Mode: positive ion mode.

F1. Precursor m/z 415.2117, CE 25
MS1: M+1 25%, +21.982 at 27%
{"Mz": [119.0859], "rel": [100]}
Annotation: The ion is C24H31O6+. RT = 1209 s.
Candidates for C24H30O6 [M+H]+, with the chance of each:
  CCc1ccc(C2OC3COC(c4ccc(CC)cc4)OC3C(C(O)CO)O2)cc1 9%
  Dimethyldibenzylidene sorbitol, Cc1ccc(C2OC3COC(c4ccc(C)c(C)c4)OC3C(C(O)CO)O2)cc1C 6%
  none of these 85%
Assigned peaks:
  119.0859 = C9H11+

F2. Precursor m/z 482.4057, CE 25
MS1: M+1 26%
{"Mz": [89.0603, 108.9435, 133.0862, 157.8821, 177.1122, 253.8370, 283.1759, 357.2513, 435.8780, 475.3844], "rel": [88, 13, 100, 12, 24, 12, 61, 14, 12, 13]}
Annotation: C25H56NO7+; most likely C25H52O7 as [M+NH4]+. No structure assigned. RT = 1209 s.
Candidates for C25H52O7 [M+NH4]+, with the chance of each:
  CCCCCCCCCCCCCOCCOCCOCCOCCOCCOCCO 28%
  CCCCCCCCCCCC(C)OCCOCCOCCOCCOCCOCCO (in silico) 6%
  none of these 66%
Assigned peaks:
  283.1759 = C12H27O7+

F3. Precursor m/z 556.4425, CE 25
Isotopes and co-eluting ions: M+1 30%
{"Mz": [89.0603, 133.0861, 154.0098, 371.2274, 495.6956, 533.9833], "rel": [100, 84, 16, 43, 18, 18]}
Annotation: C28H62NO9+; most likely C28H58O9 as [M+NH4]+. No structure assigned. RT = 1211 s.
Candidates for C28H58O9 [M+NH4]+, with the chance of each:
  Octaethylene glycol monododecyl ether, CCCCCCCCCCCCOCCOCCOCCOCCOCCOCCOCCOCCO 51%
  none of these 49%
Assigned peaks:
  89.0603 = C4H9O2+
  133.0861 = C6H13O3+

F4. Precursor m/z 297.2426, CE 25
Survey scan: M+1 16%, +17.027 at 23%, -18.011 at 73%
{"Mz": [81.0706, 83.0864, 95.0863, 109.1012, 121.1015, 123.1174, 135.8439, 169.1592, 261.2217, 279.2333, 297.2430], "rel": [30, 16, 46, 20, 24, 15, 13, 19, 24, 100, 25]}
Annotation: The ion is C18H33O3+. RT = 1213 s.
Assigned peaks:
  81.0706 = C6H9+
  83.0864 = C6H11+
  95.0863 = C7H11+
  109.1012 = C8H13+
  121.1015 = C9H13+
  123.1174 = C9H15+
  169.1592 = C11H21O+
  279.2333 = C18H31O2+
  297.2430 = precursor

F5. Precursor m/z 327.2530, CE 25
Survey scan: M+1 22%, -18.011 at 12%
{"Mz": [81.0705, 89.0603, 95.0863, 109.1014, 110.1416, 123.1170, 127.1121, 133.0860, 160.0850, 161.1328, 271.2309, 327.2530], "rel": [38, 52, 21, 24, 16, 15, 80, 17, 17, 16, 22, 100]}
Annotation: The ion is C19H35O4+. RT = 1213 s.
Assigned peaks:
  81.0705 = C6H9+
  95.0863 = C7H11+
  109.1014 = C8H13+
  123.1170 = C9H15+
  127.1121 = C8H15O+
  161.1328 = C12H17+
  327.2530 = precursor

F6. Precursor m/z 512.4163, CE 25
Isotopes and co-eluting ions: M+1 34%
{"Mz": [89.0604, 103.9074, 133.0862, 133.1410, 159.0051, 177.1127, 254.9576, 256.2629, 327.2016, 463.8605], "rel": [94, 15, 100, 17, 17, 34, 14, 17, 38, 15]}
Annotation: C26H58NO8+; most likely C26H54O8 as [M+NH4]+. No structure assigned. Class: Organooxygen compounds. RT = 1214 s.
Candidates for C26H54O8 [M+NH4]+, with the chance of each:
  Dodecylheptaglycol, CCCCCCCCCCCCOCCOCCOCCOCCOCCOCCOCCO 30%
  CCCCCCCCCCC(C)OCCOCCOCCOCCOCCOCCOCCO (in silico) 5%
  none of these 65%
Assigned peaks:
  89.0604 = C4H9O2+
  133.0862 = C6H13O3+
  177.1127 = C8H17O4+

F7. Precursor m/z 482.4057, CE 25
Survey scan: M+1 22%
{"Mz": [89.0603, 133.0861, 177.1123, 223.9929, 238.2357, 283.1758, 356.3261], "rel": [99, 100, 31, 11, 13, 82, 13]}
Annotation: C25H56NO7+; most likely C25H52O7 as [M+NH4]+. No structure assigned. RT = 1217 s.
Candidates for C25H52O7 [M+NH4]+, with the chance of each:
  CCCCCCCCCCCCCOCCOCCOCCOCCOCCOCCO 28%
  CCCCCCCCCCCC(C)OCCOCCOCCOCCOCCOCCO (in silico) 6%
  none of these 66%
Assigned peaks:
  283.1758 = C12H27O7+

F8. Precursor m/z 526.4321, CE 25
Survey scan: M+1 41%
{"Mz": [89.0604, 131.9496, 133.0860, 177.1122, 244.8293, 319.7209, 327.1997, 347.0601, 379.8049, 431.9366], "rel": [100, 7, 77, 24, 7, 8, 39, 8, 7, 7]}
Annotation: C27H60NO8+; most likely C27H56O8 as [M+NH4]+. No structure assigned. RT = 1217 s.
Candidates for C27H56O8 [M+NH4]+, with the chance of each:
  CCCCCCCCCCCCCOCCOCCOCCOCCOCCOCCOCCO 19%
  CCCCCCCCCCCC(C)OCCOCCOCCOCCOCCOCCOCCO (in silico) 10%
  none of these 71%

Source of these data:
Organism or sample type: Homo sapiens
Acquired on: Thermo Q Exactive Orbitrap
Run details: blank or medium control
Sample metadata: strain: RCC4; genotype: control shRNA (shNC); material: renal cancer cells; method: positive ion mode; medium: DMEM with 10% fetal bovine serum; extract: methanol-chloroform lipid extraction
Project: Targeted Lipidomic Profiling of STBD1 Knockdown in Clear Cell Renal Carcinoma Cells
